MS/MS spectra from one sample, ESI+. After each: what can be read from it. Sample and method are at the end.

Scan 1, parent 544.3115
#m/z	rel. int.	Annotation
544.311	999	precursor
376.222	128	C20H30N3O4+
316.166	87	C17H22N3O3+
298.154	52	C17H20N3O2+
245.129	58	C14H17N2O2+
230.157	101
229.154	934	C11H21N2O3+
217.134	110	C13H17N2O+
183.149	53	C10H19N2O+
169.098	413	C8H13N2O2+
141.103	494	C7H13N2O+
120.081	273	C8H10N+
86.096	53	C5H12N+
70.065	537	C4H8N+
Best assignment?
Likely formula C28H41N5O6 ([M+H]+, ion C28H42N5O6+). Confidence 1.00. tR 292 s.
Candidates for C28H41N5O6 [M+H]+, with the chance of each: CC(C)CC(NC(=O)C1CCCN1C(=O)C(Cc1ccccc1)NC(=O)C1CCCN1C(=O)C(C)N)C(=O)O (in silico): 6% | CCC(C)C(NC(=O)C1CCCN1C(=O)C(Cc1ccccc1)NC(=O)C1CCCN1C(=O)C(C)N)C(=O)O (in silico): 6% | something else: 88%

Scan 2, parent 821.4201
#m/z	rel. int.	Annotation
821.418	999	precursor
819.496	34
818.997	60
794.427	34
793.427	57	C40H57N8O9+ (loss of CO)
577.299	22
457.208	96
430.216	48
429.213	204
367.161	26
366.222	26
365.218	109
360.193	58
360.154	31	C18H22N3O5+
338.228	49
337.224	284
332.159	34
327.167	38
314.151	26
310.139	73
282.145	28
268.166	23	C13H22N3O3+
263.139	27	C14H19N2O3+
252.134	114	C12H18N3O3+
240.170	39	C12H22N3O2+
229.156	42	C11H21N2O3+
217.133	45	C13H17N2O+
213.087	107
211.145	49	C11H19N2O2+
195.077	44	C9H11N2O3+
185.092	134	C8H13N2O3+
183.149	168	C10H19N2O+
172.112	21	C12H14N+
167.082	66	C8H11N2O2+
155.081	137	C7H11N2O2+
70.065	98	C4H8N+
Best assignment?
Likely formula C41H56N8O10 ([M+H]+, ion C41H57N8O10+). Confidence 0.90. tR 418 s.

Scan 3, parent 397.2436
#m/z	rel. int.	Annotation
397.245	901	precursor
314.171	86	C14H24N3O5+ (loss of C5H9N)
283.184	145
282.181	845	C14H24N3O3+
266.123	101
254.186	85	C13H24N3O2+
229.155	533	C11H21N2O3+
217.119	117	C9H17N2O4+
211.145	149	C11H19N2O2+
183.149	287	C10H19N2O+
169.097	743	C8H13N2O2+
155.092	100
141.102	876	C7H13N2O+
120.080	51	C8H10N+
116.071	372	C5H10NO2+
110.071	268	C5H8N3+
86.097	422	C5H12N+
70.065	999	C4H8N+
Identity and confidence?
Likely formula C19H32N4O5 ([M+H]+, ion C19H33N4O5+). Confidence 1.00. tR 159 s.
Candidates for C19H32N4O5 [M+H]+, with the chance of each: CC(C)CC(NC(=O)C1CCCN1C(=O)C(C)N)C(=O)N1CCCC1C(=O)O (in silico): 9% | CCC(C)C(NC(=O)C1CCCN1C(=O)C(C)N)C(=O)N1CCCC1C(=O)O (in silico): 6% | something else: 85%

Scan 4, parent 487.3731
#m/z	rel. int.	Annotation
246.170	41	C12H24NO4+
245.194	89
244.190	899	C13H26NO3+
232.144	100	C15H20O2+•
230.114	90
204.150	236	C14H20O+•
118.086	94	C5H12NO2+
100.076	999	C5H10NO+
70.066	105	C4H8N+
Best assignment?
Ion formula C26H51N2O6+; adduct and structure open. Confidence 0.99. tR 432 s.

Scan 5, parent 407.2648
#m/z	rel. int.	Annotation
407.266	135	precursor
293.205	70
292.202	477	C16H26N3O2+
264.208	122	C15H26N3O+
229.153	34
111.075	60
110.071	999	C5H8N3+
Best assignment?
Likely formula C21H34N4O4 ([M+H]+, ion C21H35N4O4+). Confidence 1.00. tR 436 s.
Candidates for C21H34N4O4 [M+H]+, with the chance of each: CCCCCCCCCC(=O)NC(Cc1cnc[nH]1)C(=O)N1CCCC1C(=O)O (in silico): 22% | something else: 78%

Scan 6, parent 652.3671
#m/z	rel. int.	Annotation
652.367	999	precursor
427.256	76	C20H35N4O6+
351.203	82
339.203	105
322.176	174
321.193	77
315.174	86
314.171	550
276.173	87	C20H22N+
266.113	67	C12H16N3O4+
245.132	57
244.129	395
230.115	62	C10H12N7+
229.156	62	C11H21N2O3+
226.120	46
217.118	480	C9H17N2O4+
213.160	50	C11H21N2O2+
212.103	43	C9H14N3O3+
211.145	106	C11H19N2O2+
209.092	83	C10H13N2O3+
208.108	235	C10H14N3O2+
198.124	56	C9H16N3O2+
195.112	52
183.148	119	C10H19N2O+
181.098	101	C9H13N2O2+
180.113	51	C9H14N3O+
175.119	45	C6H15N4O2+
169.133	70	C9H17N2O+
155.081	69	C7H11N2O2+
147.077	82	C5H11N2O3+
126.055	57	C6H8NO2+
86.096	115	C5H12N+
70.066	336	C4H8N+
Which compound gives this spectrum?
Likely formula C30H49N7O9 ([M+H]+, ion C30H50N7O9+). Likely class: Polypeptides. Confidence 0.96. tR 190 s.

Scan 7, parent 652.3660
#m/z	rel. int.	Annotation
652.365	999	precursor
650.825	33
635.342	32	C30H47N6O9+ (loss of NH3)
634.354	36	C30H48N7O8+ (loss of H2O)
427.257	27
339.203	111
323.179	33
322.176	180
321.192	81
315.174	96
314.171	668
296.159	25
276.170	104	C15H22N3O2+
263.139	26
244.129	80
226.118	69	C10H16N3O3+
218.121	61
217.118	546	C9H17N2O4+
211.144	59	C11H19N2O2+
209.092	85	C10H13N2O3+
208.108	276	C10H14N3O2+
207.100	28
198.123	40	C9H16N3O2+
195.113	39	C10H15N2O2+
183.148	47
181.097	82	C9H13N2O2+
180.113	53	C9H14N3O+
126.055	50	C6H8NO2+
101.072	20
86.097	105	C5H12N+
70.065	179	C4H8N+
Identity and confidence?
Likely formula C30H49N7O9 ([M+H]+, ion C30H50N7O9+). Confidence 0.96. tR 169 s.
Candidates for C30H49N7O9 [M+H]+, with the chance of each: CC(C)CC(NC(=O)C1CCCN1C(=O)C(N)CCC(N)=O)C(=O)N1CCCC1C(=O)N1CCCC1C(=O)NC(C(=O)O)C(C)O (in silico): 16% | something else: 84%

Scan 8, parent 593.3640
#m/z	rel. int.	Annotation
593.366	679	precursor
591.837	31
591.335	37
365.219	38
327.211	144
326.208	773	C16H28N3O4+
250.155	162	C13H20N3O2+
240.171	38
230.157	109
229.155	999	C11H21N2O3+
222.160	34
195.113	51	C10H15N2O2+
183.150	76	C10H19N2O+
155.082	351	C7H11N2O2+
127.087	197	C6H11N2O+
126.055	62	C6H8NO2+
98.060	32
86.097	62	C5H12N+
70.065	259	C4H8N+
Which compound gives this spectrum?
Likely formula C29H48N6O7 ([M+H]+, ion C29H49N6O7+). Confidence 0.98. tR 279 s.

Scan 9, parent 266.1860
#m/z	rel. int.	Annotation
266.186	999	precursor
222.196	78	C13H24N3+ (loss of CO2)
221.185	68
220.181	489	C13H22N3+ (loss of CH2O2)
205.157	56	C12H19N3+•
178.133	80	C10H16N3+ (loss of C4H8O2)
176.118	32	C10H14N3+ (loss of C4H10O2)
164.119	105	C9H14N3+
152.118	147	C8H14N3+
151.110	96	C8H13N3+•
137.107	104	C8H13N2+
136.087	98	C7H10N3+
125.108	39	C7H13N2+
Identity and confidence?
Likely formula C14H23N3O2 ([M+H]+, ion C14H24N3O2+). Confidence 0.99. tR 447 s.

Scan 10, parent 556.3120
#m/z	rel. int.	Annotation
556.313	397	precursor
361.194	180
360.191	999	C19H26N3O4+
327.210	83	C25H27+
326.207	79	C16H28N3O4+
264.142	107
263.139	830	C14H19N2O3+
230.158	36
229.154	69	C11H21N2O3+
197.128	73	C10H17N2O2+
195.113	39
169.133	165	C9H17N2O+
126.055	81	C6H8NO2+
98.060	44	C5H8NO+
70.065	350	C4H8N+
Best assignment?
Likely formula C29H41N5O6 ([M+H]+, ion C29H42N5O6+). Likely class: Polypeptides. Confidence 1.00. tR 263 s.
Candidates for C29H41N5O6 [M+H]+, with the chance of each: CC(C)C(NC(=O)C1CCCN1)C(=O)N1CCCC1C(=O)N1CCCC1C(=O)NC(Cc1ccccc1)C(=O)O (in silico): 16% | CC(C)C(N)C(=O)N1CCCC1C(=O)N1CCCC1C(=O)N1CCCC1C(=O)NC(Cc1ccccc1)C(=O)O (in silico): 5% | something else: 79%

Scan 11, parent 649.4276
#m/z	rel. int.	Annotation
649.428	862	precursor
439.293	54
421.282	62	C22H37N4O4+
308.196	112	C16H26N3O3+
244.129	72	C10H18N3O4+
230.158	100
229.155	999	C11H21N2O3+
212.147	75
211.144	677	C11H19N2O2+
184.152	80
183.149	727	C10H19N2O+
116.070	31
86.097	84	C5H12N+
70.065	372	C4H8N+
What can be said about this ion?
Likely formula C33H56N6O7 ([M+H]+, ion C33H57N6O7+). Confidence 0.95. tR 371 s.

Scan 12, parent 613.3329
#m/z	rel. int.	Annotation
613.334	796	precursor
361.195	158
360.192	724	C19H26N3O4+
351.202	43	C17H27N4O4+
264.143	147
263.139	999	C14H19N2O3+
254.149	30
236.140	193	C12H18N3O2+
226.155	37
208.145	36
195.113	48	C10H15N2O2+
169.133	57	C9H17N2O+
167.119	33
155.082	346	C7H11N2O2+
127.087	187	C6H11N2O+
126.055	92	C6H8NO2+
120.081	32
98.060	31
70.065	320	C4H8N+
Annotation?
Likely formula C31H44N6O7 ([M+H]+, ion C31H45N6O7+). Likely class: Polypeptides. Confidence 0.92. tR 269 s.
Candidates for C31H44N6O7 [M+H]+, with the chance of each: CC(C)C(NC(=O)C1CCCN1C(=O)CN)C(=O)N1CCCC1C(=O)N1CCCC1C(=O)NC(Cc1ccccc1)C(=O)O (in silico): 21% | something else: 79%

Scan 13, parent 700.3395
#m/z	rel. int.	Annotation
377.226	232
376.223	999
245.128	134	C14H17N2O2+
230.158	95
229.154	767	C11H21N2O3+
217.134	145
120.081	83	C8H10N+
70.065	85	C4H8N+
What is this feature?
Ion C38H44F2N7O4+; neutral C38H43F2N7O4, RDBE 20; structure open. tR 261 s.

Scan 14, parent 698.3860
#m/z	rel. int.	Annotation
698.385	999	precursor
470.239	38	C24H32N5O5+
443.249	26
442.244	100
399.204	105	C21H27N4O4+
376.222	25
372.212	50
371.208	186
326.207	44	C16H28N3O4+
323.170	32
302.150	48	C16H20N3O3+
284.140	25
274.154	31	C15H20N3O2+
252.134	98	C12H18N3O3+
245.128	93	C14H17N2O2+
244.129	67
243.149	52	C15H19N2O+
230.158	79
229.155	735	C11H21N2O3+
226.118	96	C10H16N3O3+
218.137	25
217.133	200	C13H17N2O+
211.145	25
208.108	77	C10H14N3O2+
183.149	25
169.096	84	C8H13N2O2+
165.066	36	C8H9N2O2+
155.082	300	C7H11N2O2+
141.102	157	C7H13N2O+
127.086	74	C6H11N2O+
120.080	42	C8H10N+
116.072	26
86.097	27
70.065	235	C4H8N+
Annotation?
Likely formula C35H51N7O8 ([M+H]+, ion C35H52N7O8+). Confidence 0.96. tR 326 s.

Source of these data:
Species: Burkholderia
Instrument: impact
Sample metadata: strain: Burkholderia cenocepacia K56-2; medium: LB; time: 48 h; extract: solid-phase extraction
Study: Burkholderia trimethoprim LB
Keywords: Burkholderia, Trimethoprim
Repository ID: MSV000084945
